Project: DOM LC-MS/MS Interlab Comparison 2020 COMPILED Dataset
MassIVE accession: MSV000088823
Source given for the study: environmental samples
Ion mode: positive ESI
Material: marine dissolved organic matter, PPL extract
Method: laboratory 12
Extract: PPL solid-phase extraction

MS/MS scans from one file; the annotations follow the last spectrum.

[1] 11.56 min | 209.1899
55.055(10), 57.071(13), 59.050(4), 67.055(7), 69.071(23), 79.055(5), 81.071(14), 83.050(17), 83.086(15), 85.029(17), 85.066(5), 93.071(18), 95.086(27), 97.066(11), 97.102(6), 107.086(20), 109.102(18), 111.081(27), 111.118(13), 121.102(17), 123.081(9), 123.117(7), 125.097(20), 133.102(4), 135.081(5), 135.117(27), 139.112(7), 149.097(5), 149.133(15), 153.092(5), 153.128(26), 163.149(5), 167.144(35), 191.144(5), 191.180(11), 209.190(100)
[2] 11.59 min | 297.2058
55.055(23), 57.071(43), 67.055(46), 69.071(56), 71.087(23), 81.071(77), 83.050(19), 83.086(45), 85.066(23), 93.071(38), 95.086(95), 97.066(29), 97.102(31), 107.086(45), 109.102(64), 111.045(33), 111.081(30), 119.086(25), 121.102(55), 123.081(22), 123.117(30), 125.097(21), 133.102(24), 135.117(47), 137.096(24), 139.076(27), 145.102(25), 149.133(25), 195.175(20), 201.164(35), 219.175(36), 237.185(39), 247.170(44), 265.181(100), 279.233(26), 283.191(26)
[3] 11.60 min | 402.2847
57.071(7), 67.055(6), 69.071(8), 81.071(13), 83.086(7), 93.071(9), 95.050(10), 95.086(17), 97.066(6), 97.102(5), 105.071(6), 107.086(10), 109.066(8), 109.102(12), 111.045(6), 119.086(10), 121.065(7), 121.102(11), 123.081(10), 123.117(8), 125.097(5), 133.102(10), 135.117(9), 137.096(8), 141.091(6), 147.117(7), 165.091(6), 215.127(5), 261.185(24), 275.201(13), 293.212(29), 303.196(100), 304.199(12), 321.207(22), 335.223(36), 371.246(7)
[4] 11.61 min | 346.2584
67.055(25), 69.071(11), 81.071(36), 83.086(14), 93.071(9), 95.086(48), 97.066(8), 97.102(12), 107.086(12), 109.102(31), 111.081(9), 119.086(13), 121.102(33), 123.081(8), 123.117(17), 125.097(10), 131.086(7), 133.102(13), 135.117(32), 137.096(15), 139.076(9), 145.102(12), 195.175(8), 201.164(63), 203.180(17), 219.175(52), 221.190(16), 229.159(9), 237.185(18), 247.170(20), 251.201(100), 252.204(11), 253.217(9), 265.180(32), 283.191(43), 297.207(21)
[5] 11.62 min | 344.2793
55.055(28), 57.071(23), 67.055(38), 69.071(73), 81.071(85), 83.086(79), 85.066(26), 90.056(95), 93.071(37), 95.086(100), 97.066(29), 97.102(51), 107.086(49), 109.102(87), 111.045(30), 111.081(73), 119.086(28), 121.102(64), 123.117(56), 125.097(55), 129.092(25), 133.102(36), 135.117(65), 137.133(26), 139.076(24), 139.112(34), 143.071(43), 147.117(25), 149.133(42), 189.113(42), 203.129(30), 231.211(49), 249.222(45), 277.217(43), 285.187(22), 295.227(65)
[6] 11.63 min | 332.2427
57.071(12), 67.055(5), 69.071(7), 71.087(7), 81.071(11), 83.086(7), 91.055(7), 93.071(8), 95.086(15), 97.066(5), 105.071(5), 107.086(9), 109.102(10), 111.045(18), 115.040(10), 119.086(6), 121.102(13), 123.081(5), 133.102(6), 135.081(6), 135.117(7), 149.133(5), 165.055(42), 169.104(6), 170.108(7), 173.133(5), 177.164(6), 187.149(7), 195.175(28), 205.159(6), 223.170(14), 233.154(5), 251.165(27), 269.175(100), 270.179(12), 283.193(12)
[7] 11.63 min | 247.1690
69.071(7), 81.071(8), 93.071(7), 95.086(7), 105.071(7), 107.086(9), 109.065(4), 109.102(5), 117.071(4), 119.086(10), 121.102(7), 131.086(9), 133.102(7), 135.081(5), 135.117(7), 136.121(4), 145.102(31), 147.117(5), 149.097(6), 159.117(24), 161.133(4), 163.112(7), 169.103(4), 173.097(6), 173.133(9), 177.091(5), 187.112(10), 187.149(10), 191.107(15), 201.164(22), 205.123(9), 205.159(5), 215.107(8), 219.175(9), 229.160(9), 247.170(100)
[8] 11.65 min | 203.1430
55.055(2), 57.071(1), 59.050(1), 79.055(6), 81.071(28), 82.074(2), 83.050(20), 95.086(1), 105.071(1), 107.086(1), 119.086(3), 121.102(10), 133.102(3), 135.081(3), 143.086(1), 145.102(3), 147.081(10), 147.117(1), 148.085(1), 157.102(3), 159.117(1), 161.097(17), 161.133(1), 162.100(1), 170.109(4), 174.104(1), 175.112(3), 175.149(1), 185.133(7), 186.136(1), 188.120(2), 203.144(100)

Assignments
1 (209.1899): Ion formula C14H25O+; adduct and structure open.
Peak formulas, by exact mass: 55.055 C4H7+; 57.071 C4H9+; 59.050 C3H7O+; 67.055 C5H7+; 69.071 C5H9+; 79.055 C6H7+; 81.071 C6H9+; 83.050 C5H7O+; 83.086 C6H11+; 85.066 C5H9O+; 93.071 C7H9+; 95.086 C7H11+; 97.066 C6H9O+; 97.102 C7H13+; 107.086 C8H11+; 109.102 C8H13+; 111.081 C7H11O+; 111.118 C8H15+; 123.117 C9H15+; 125.097 C8H13O+; 135.117 C10H15+; 139.112 C9H15O+; 149.133 C11H17+; 153.128 C10H17O+; 163.149 C12H19+; 167.144 C11H19O+; 191.180 C14H23+; 209.190 C14H25O+ (precursor)
2 (297.2058): Ion formula C17H29O4+; adduct and structure open. Estimated probability 0.94.
Peak formulas, by exact mass: 55.055 C4H7+; 57.071 C4H9+; 67.055 C5H7+; 69.071 C5H9+; 71.087 C5H11+; 81.071 C6H9+; 83.050 C5H7O+; 83.086 C6H11+; 85.066 C5H9O+; 93.071 C7H9+; 95.086 C7H11+; 97.066 C6H9O+; 97.102 C7H13+; 107.086 C8H11+; 109.102 C8H13+; 111.045 C6H7O2+; 111.081 C7H11O+; 119.086 C9H11+; 123.117 C9H15+; 125.097 C8H13O+; 135.117 C10H15+; 137.096 C9H13O+; 139.076 C8H11O2+; 149.133 C11H17+; 195.175 C13H23O+; 201.164 C15H21+; 219.175 C15H23O+; 237.185 C15H25O2+; 247.170 C16H23O2+; 265.181 C16H25O3+; 283.191 C16H27O4+
3 (402.2847): Likely formula C21H36O6 ([M+NH4]+, ion C21H40NO6+).
Peak formulas, by exact mass: 57.071 C4H9+; 67.055 C5H7+; 69.071 C5H9+; 81.071 C6H9+; 83.086 C6H11+; 93.071 C7H9+; 95.050 C6H7O+; 95.086 C7H11+; 97.066 C6H9O+; 97.102 C7H13+; 105.071 C8H9+; 107.086 C8H11+; 109.066 C7H9O+; 109.102 C8H13+; 111.045 C6H7O2+; 119.086 C9H11+; 121.065 C8H9O+; 123.117 C9H15+; 125.097 C8H13O+; 135.117 C10H15+; 137.096 C9H13O+; 141.091 C8H13O2+; 147.117 C11H15+; 165.091 C10H13O2+; 275.201 C18H27O2+; 293.212 C18H29O3+; 303.196 C19H27O3+; 321.207 C19H29O4+; 335.223 C20H31O4+; 371.246 C20H35O6+
4 (346.2584): Likely formula C18H32O5 ([M+NH4]+, ion C18H36NO5+).
Peak formulas, by exact mass: 67.055 C5H7+; 69.071 C5H9+; 81.071 C6H9+; 83.086 C6H11+; 93.071 C7H9+; 95.086 C7H11+; 97.066 C6H9O+; 97.102 C7H13+; 107.086 C8H11+; 109.102 C8H13+; 111.081 C7H11O+; 119.086 C9H11+; 123.117 C9H15+; 125.097 C8H13O+; 131.086 C10H11+; 135.117 C10H15+; 137.096 C9H13O+; 139.076 C8H11O2+; 195.175 C13H23O+; 201.164 C15H21+; 203.180 C15H23+; 219.175 C15H23O+; 221.190 C15H25O+; 229.159 C16H21O+; 237.185 C15H25O2+; 247.170 C16H23O2+; 251.201 C16H27O2+; 253.217 C16H29O2+; 265.180 C16H25O3+; 283.191 C16H27O4+; 297.207 C17H29O4+
5 (344.2793): Ion formula C19H38NO4+; adduct and structure open.
Peak formulas, by exact mass: 55.055 C4H7+; 57.071 C4H9+; 67.055 C5H7+; 69.071 C5H9+; 81.071 C6H9+; 83.086 C6H11+; 85.066 C5H9O+; 93.071 C7H9+; 95.086 C7H11+; 97.066 C6H9O+; 97.102 C7H13+; 107.086 C8H11+; 109.102 C8H13+; 111.045 C6H7O2+; 111.081 C7H11O+; 119.086 C9H11+; 123.117 C9H15+; 125.097 C8H13O+; 129.092 C7H13O2+; 135.117 C10H15+; 137.133 C10H17+; 139.076 C8H11O2+; 139.112 C9H15O+; 143.071 C7H11O3+; 147.117 C11H15+; 149.133 C11H17+; 189.113 C9H17O4+; 203.129 C10H19O4+; 231.211 C17H27+; 249.222 C17H29O+; 277.217 C18H29O2+; 295.227 C18H31O3+
6 (332.2427): Likely formula C17H30O5 ([M+NH4]+, ion C17H34NO5+). Estimated probability 0.92.
Peak formulas, by exact mass: 57.071 C4H9+; 67.055 C5H7+; 69.071 C5H9+; 71.087 C5H11+; 81.071 C6H9+; 83.086 C6H11+; 91.055 C7H7+; 93.071 C7H9+; 95.086 C7H11+; 97.066 C6H9O+; 105.071 C8H9+; 107.086 C8H11+; 109.102 C8H13+; 111.045 C6H7O2+; 115.040 C5H7O3+; 119.086 C9H11+; 135.117 C10H15+; 149.133 C11H17+; 165.055 C9H9O3+; 173.133 C13H17+; 177.164 C13H21+; 187.149 C14H19+; 195.175 C13H23O+; 205.159 C14H21O+; 223.170 C14H23O2+; 233.154 C15H21O2+; 251.165 C15H23O3+; 269.175 C15H25O4+; 283.193 C16H27O4+
7 (247.1690): Ion formula C16H23O2+; adduct and structure open. Possibly an in-source product of 2.
Peak formulas, by exact mass: 69.071 C5H9+; 81.071 C6H9+; 93.071 C7H9+; 95.086 C7H11+; 105.071 C8H9+; 107.086 C8H11+; 109.065 C7H9O+; 109.102 C8H13+; 117.071 C9H9+; 119.086 C9H11+; 131.086 C10H11+; 135.117 C10H15+; 147.117 C11H15+; 149.097 C10H13O+; 159.117 C12H15+; 161.133 C12H17+; 163.112 C11H15O+; 173.097 C12H13O+; 173.133 C13H17+; 177.091 C11H13O2+; 187.112 C13H15O+; 187.149 C14H19+; 191.107 C12H15O2+; 201.164 C15H21+; 205.123 C13H17O2+; 205.159 C14H21O+; 219.175 C15H23O+; 229.160 C16H21O+; 247.170 C16H23O2+ (precursor)
8 (203.1430): Ion formula C14H19O+; adduct and structure open.
Peak formulas, by exact mass: 55.055 C4H7+; 57.071 C4H9+; 59.050 C3H7O+; 79.055 C6H7+; 81.071 C6H9+; 83.050 C5H7O+; 105.071 C8H9+; 119.086 C9H11+; 143.086 C11H11+; 147.081 C10H11O+; 147.117 C11H15+; 157.102 C12H13+; 161.097 C11H13O+; 161.133 C12H17+; 170.109 C13H14+•; 175.112 C12H15O+; 175.149 C13H19+; 185.133 C14H17+; 203.144 C14H19O+ (precursor)
